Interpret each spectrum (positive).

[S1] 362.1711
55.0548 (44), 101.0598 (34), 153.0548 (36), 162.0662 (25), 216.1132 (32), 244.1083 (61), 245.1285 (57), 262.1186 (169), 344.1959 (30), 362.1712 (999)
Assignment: Formula C18H23N3O5 ([M+H]+), rings plus double bonds: 9. No structure assigned. Retention time: 2.1 min.
Assigned peaks: 362.1712 C18H24N3O5+ (precursor); 262.1186 C13H16N3O3+ (C5H8O2 lost); 245.1285 C14H17N2O2+ (C4H7NO3 lost); 244.1083 C13H14N3O2+ (C5H10O3 lost); 216.1132 C12H14N3O+ (C6H10O4 lost); 162.0662 C8H8N3O+; 153.0548 C8H9O3+; 101.0598 C5H9O2+; 55.0548 C4H7+

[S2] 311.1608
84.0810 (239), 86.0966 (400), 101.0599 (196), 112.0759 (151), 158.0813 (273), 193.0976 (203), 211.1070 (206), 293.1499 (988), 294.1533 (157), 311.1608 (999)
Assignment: Best ion formula, uncertain: C15H23N2O5+. Retention time: 2.2 min.
Assigned peaks: 311.1608 C15H23N2O5+ (precursor); 293.1499 C15H21N2O4+ (H2O lost); 193.0976 C10H13N2O2+ (C5H10O3 lost); 158.0813 C7H12NO3+ (C8H11NO2 lost); 112.0759 C6H10NO+ (C9H13NO4 lost); 101.0599 C5H9O2+; 86.0966 C5H12N+; 84.0810 C5H10N+

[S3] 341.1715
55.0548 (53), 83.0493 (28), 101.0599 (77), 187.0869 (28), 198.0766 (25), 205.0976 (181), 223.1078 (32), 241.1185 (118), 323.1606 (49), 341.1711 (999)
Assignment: C16H25N2O6+; most likely C16H24N2O6 as [M+H]+. No structure assigned. Retention time: 2.2 min.
Assigned peaks: 341.1711 C16H25N2O6+ (precursor); 323.1606 C16H23N2O5+ (H2O lost); 241.1185 C11H17N2O4+ (C5H8O2 lost); 223.1078 C11H15N2O3+ (C5H10O3 lost); 205.0976 C11H13N2O2+ (C5H12O4 lost); 198.0766 C9H12NO4+ (C7H13NO2 lost); 187.0869 C11H11N2O+ (C5H14O5 lost); 101.0599 C5H9O2+; 83.0493 C5H7O+; 55.0548 C4H7+

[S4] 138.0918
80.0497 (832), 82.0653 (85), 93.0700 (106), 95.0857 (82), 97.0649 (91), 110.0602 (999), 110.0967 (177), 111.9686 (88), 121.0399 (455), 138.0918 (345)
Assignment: Composition C8H12NO+; not identified further. Retention time: 2.3 min.
Assigned peaks: 138.0918 C8H12NO+ (precursor); 110.0967 C7H12N+ (CO lost); 110.0602 C6H8NO+ (C2H4 lost); 97.0649 C6H9O+ (C2H3N lost); 95.0857 C7H11+ (HNCO lost); 93.0700 C7H9+ (CH3NO lost); 82.0653 C5H8N+ (C3H4O lost); 80.0497 C5H6N+ (C3H6O lost)

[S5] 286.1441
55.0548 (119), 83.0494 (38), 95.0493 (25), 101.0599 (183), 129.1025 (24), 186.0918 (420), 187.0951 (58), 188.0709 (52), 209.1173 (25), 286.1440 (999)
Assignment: Composition C17H20NO3+; not identified further. Retention time: 2.3 min.
Assigned peaks: 286.1440 C17H20NO3+ (precursor); 209.1173 C12H17O3+ (C5H3N lost); 188.0709 C11H10NO2+ (C6H10O lost); 186.0918 C12H12NO+ (C5H8O2 lost); 101.0599 C5H9O2+ (C12H11NO lost); 95.0493 C6H7O+ (C11H13NO2 lost); 83.0494 C5H7O+; 55.0548 C4H7+

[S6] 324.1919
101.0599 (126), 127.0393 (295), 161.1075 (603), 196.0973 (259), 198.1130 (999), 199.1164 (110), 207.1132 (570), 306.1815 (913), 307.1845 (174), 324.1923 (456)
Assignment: Composition C16H26N3O4+; not identified further. Retention time: 2.3 min.
Assigned peaks: 324.1923 C16H26N3O4+ (precursor); 306.1815 C16H24N3O3+ (H2O lost); 207.1132 C11H15N2O2+ (C5H11NO2 lost); 198.1130 C10H16NO3+ (C6H10N2O lost); 196.0973 C10H14NO3+ (C6H12N2O lost); 161.1075 C10H13N2+ (C6H13NO4 lost); 127.0393 C6H7O3+ (C10H19N3O lost); 101.0599 C5H9O2+

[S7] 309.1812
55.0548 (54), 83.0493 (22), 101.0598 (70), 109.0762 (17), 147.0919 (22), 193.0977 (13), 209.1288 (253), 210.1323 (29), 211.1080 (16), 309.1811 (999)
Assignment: Best ion formula, uncertain: C16H25N2O4+. Retention time: 2.4 min.
Assigned peaks: 309.1811 C16H25N2O4+ (precursor); 211.1080 C10H15N2O3+ (C6H10O lost); 209.1288 C11H17N2O2+ (C5H8O2 lost); 193.0977 C10H13N2O2+ (C6H12O2 lost); 147.0919 C9H11N2+ (C7H14O4 lost); 109.0762 C6H9N2+; 101.0598 C5H9O2+; 83.0493 C5H7O+; 55.0548 C4H7+

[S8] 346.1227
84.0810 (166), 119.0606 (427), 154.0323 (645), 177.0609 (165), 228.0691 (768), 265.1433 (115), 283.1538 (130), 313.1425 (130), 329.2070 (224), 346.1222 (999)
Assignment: C17H20N3O3S+; most likely C17H19N3O3S as [M+H]+. No structure assigned. Class: Benzimidazoles. Retention time: 2.4 min.
Assigned peaks: 346.1222 C17H20N3O3S+ (precursor); 313.1425 C17H19N3O3+•; 228.0691 C10H14NO3S+ (C7H6N2 lost); 177.0609 C10H11NS+•; 154.0323 C7H8NOS+ (C10H12N2O2 lost); 119.0606 C7H7N2+; 84.0810 C5H10N+
Candidates for C17H19N3O3S [M+H]+, with the chance of each: 22% Cc1c(OCC(O)CO)ccnc1CSc1nc2ccccc2[nH]1 (in silico); 78% none of these

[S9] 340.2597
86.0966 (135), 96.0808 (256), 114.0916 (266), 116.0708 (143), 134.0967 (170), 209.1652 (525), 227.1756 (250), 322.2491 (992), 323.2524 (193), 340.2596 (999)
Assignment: C18H34N3O3+; most likely C18H33N3O3 as [M+H]+. No structure assigned. Retention time: 2.4 min.
Assigned peaks: 340.2596 C18H34N3O3+ (precursor); 322.2491 C18H32N3O2+ (H2O lost); 227.1756 C12H23N2O2+ (C6H11NO lost); 209.1652 C12H21N2O+ (C6H13NO2 lost); 134.0967 C9H12N+; 116.0708 C5H10NO2+; 114.0916 C6H12NO+; 96.0808 C6H10N+; 86.0966 C5H12N+
Candidates, with the chance of each: 52% O=C1CCCCCNC(=O)CCCCCNC(=O)CCCCCN1 as [M+H]+; 4% 6-[6-(6-aminohexanoylamino)hexanoylamino]hexanoic acid, NCCCCCC(=O)NCCCCCC(=O)NCCCCCC(=O)O as [M+H-H2O]+; 44% none of these

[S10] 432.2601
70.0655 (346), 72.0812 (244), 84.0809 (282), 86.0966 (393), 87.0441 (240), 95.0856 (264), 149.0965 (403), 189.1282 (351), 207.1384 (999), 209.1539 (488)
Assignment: Composition C21H38NO8+; not identified further. Retention time: 2.4 min.
Assigned peaks: 209.1539 C13H21O2+; 207.1384 C13H19O2+; 189.1282 C13H17O+; 149.0965 C10H13O+; 95.0856 C7H11+; 87.0441 C4H7O2+

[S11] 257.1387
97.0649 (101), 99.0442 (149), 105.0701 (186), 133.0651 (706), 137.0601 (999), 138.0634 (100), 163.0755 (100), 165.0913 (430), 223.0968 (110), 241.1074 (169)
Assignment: C13H21O5+; most likely C13H20O5 as [M+H]+. No structure assigned. Retention time: 2.4 min.
Assigned peaks: 241.1074 C12H17O5+ (CH4 lost); 223.0968 C12H15O4+ (CH6O lost); 165.0913 C10H13O2+ (C3H8O3 lost); 163.0755 C10H11O2+ (C3H10O3 lost); 137.0601 C8H9O2+ (C5H12O3 lost); 133.0651 C9H9O+ (C4H12O4 lost); 105.0701 C8H9+ (C5H12O5 lost); 99.0442 C5H7O2+ (C8H14O3 lost); 97.0649 C6H9O+ (C7H12O4 lost)
Candidates for C13H20O5 [M+H]+, with the chance of each: 18% 2-[4-(3-Hydroxypropyl)-2-methoxyphenoxy]-1,3-propanediol, COc1cc(CCCO)ccc1OC(CO)CO; 82% none of these

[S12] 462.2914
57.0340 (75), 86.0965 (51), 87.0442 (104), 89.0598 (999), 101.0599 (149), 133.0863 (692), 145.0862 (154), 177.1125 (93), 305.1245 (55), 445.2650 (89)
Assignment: Composition C19H44NO11+; not identified further. Retention time: 2.4 min.
Assigned peaks: 445.2650 C19H41O11+ (NH3 lost); 177.1125 C8H17O4+; 145.0862 C7H13O3+; 133.0863 C6H13O3+; 101.0599 C5H9O2+; 89.0598 C4H9O2+; 87.0442 C4H7O2+; 57.0340 C3H5O+

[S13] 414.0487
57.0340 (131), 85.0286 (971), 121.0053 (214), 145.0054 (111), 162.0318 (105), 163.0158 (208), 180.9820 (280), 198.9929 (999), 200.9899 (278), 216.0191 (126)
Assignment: [M+NH4]+ of C12H19Cl3O8. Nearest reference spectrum Sucralose, OCC1OC(OC2(CCl)OC(CCl)C(O)C2O)C(O)C(O)C1Cl; the fit is partial, so an isomer is as likely. (Organooxygen compounds). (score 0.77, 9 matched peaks). Retention time: 2.4 min.
Assigned peaks: 198.9929 C6H9Cl2O3+; 180.9820 C6H7Cl2O2+; 163.0158 C6H8ClO3+; 162.0318 C6H9ClNO2+; 145.0054 C6H6ClO2+; 121.0053 C4H6ClO2+; 85.0286 C4H5O2+

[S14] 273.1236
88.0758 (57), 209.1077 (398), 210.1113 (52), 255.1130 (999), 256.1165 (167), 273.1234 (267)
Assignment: C15H17N2O3+; most likely C15H16N2O3 as [M+H]+. No structure assigned. Retention time: 2.5 min.
Assigned peaks: 273.1234 C15H17N2O3+ (precursor); 255.1130 C15H15N2O2+ (H2O lost); 209.1077 C14H13N2+ (CH2O2 + H2O lost); 88.0758 C4H10NO+ (C11H7NO2 lost)

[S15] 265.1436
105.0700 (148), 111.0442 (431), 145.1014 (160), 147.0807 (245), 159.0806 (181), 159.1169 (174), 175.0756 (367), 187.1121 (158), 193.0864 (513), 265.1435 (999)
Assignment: Composition C15H21O4+; not identified further. Retention time: 2.5 min.
Assigned peaks: 265.1435 C15H21O4+ (precursor); 193.0864 C11H13O3+ (C4H8O lost); 187.1121 C13H15O+ (C2H6O3 lost); 175.0756 C11H11O2+ (C4H10O2 lost); 159.1169 C12H15+ (C3H6O4 lost); 159.0806 C11H11O+ (C4H10O3 lost); 147.0807 C10H11O+ (C5H10O3 lost); 145.1014 C11H13+ (C4H8O4 lost); 111.0442 C6H7O2+ (C9H14O2 lost); 105.0700 C8H9+ (C7H12O4 lost)

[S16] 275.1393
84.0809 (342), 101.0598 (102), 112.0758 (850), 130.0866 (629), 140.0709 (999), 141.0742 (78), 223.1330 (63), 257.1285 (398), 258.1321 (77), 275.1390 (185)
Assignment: C15H19N2O3+; most likely C15H18N2O3 as [M+H]+. No structure assigned. Retention time: 2.5 min.
Assigned peaks: 275.1390 C15H19N2O3+ (precursor); 257.1285 C15H17N2O2+ (H2O lost); 140.0709 C7H10NO2+ (C8H9NO lost); 130.0866 C6H12NO2+ (C9H7NO lost); 112.0758 C6H10NO+ (C9H9NO2 lost); 101.0598 C5H9O2+ (C10H10N2O lost); 84.0809 C5H10N+ (C10H9NO3 lost)
Candidates for C15H18N2O3 [M+H]+, with the chance of each: 10% O=C(O)CCCCNCC(=O)c1c[nH]c2ccccc12 (in silico); 90% none of these

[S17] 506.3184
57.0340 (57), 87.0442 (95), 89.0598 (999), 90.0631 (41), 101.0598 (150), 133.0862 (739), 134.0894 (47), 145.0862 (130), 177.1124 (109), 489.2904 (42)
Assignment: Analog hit: undecaethylene glycol | OCCOCCOCCOCCOCCOCCOCCOCCOCCOCCOCCO | [M+NH4]+ | delta -14.0157 | -CH2. Formula C21H44O12, [M+NH4]+. Most simply one CH2 fewer (demethylated form or lower homolog), position undetermined. The scaffold is a hypothesis. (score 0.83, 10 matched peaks). Retention time: 2.5 min.
Assigned peaks: 489.2904 C21H45O12+ (NH3 lost); 177.1124 C8H17O4+; 133.0862 C6H13O3+; 89.0598 C4H9O2+; 87.0442 C4H7O2+

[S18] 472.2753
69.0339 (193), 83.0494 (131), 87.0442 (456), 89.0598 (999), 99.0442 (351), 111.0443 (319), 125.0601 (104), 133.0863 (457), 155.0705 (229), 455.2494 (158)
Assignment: Composition C20H42NO11+; not identified further. Retention time: 2.5 min.
Assigned peaks: 455.2494 C20H39O11+ (NH3 lost); 155.0705 C8H11O3+; 133.0863 C6H13O3+; 125.0601 C7H9O2+; 111.0443 C6H7O2+; 99.0442 C5H7O2+; 89.0598 C4H9O2+; 87.0442 C4H7O2+; 83.0494 C5H7O+; 69.0339 C4H5O+

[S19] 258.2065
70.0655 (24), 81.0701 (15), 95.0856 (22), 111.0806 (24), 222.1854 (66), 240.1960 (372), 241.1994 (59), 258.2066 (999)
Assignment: C14H28NO3+; most likely C14H27NO3 as [M+H]+. No structure assigned. Retention time: 2.6 min.
Assigned peaks: 258.2066 C14H28NO3+ (precursor); 240.1960 C14H26NO2+ (H2O lost); 222.1854 C14H24NO+ (2 H2O lost); 111.0806 C7H11O+ (C7H17NO2 lost); 95.0856 C7H11+ (C7H17NO3 lost); 81.0701 C6H9+ (C8H19NO3 lost); 70.0655 C4H8N+ (C10H20O3 lost)
Candidates for C14H27NO3 [M+H]+, with the chance of each: 21% CC1NC(CCCCCCCC(=O)O)CCC1O; 79% none of these

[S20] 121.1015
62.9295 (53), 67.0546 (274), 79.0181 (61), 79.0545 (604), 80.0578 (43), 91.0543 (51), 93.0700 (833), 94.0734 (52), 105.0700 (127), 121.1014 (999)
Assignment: Composition C9H13+; not identified further. May be an in-source fragment. Retention time: 2.6 min.
Assigned peaks: 121.1014 C9H13+ (precursor); 105.0700 C8H9+ (CH4 lost); 93.0700 C7H9+ (C2H4 lost); 91.0543 C7H7+ (C2H6 lost); 79.0545 C6H7+ (C3H6 lost); 67.0546 C5H7+ (C4H6 lost)

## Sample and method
Source: Homo sapiens
Mass spectrometer: Q Exactive
Study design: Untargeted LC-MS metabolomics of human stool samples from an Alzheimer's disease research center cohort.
Material: stool
Dataset: U19 Stanford ADRC Samples
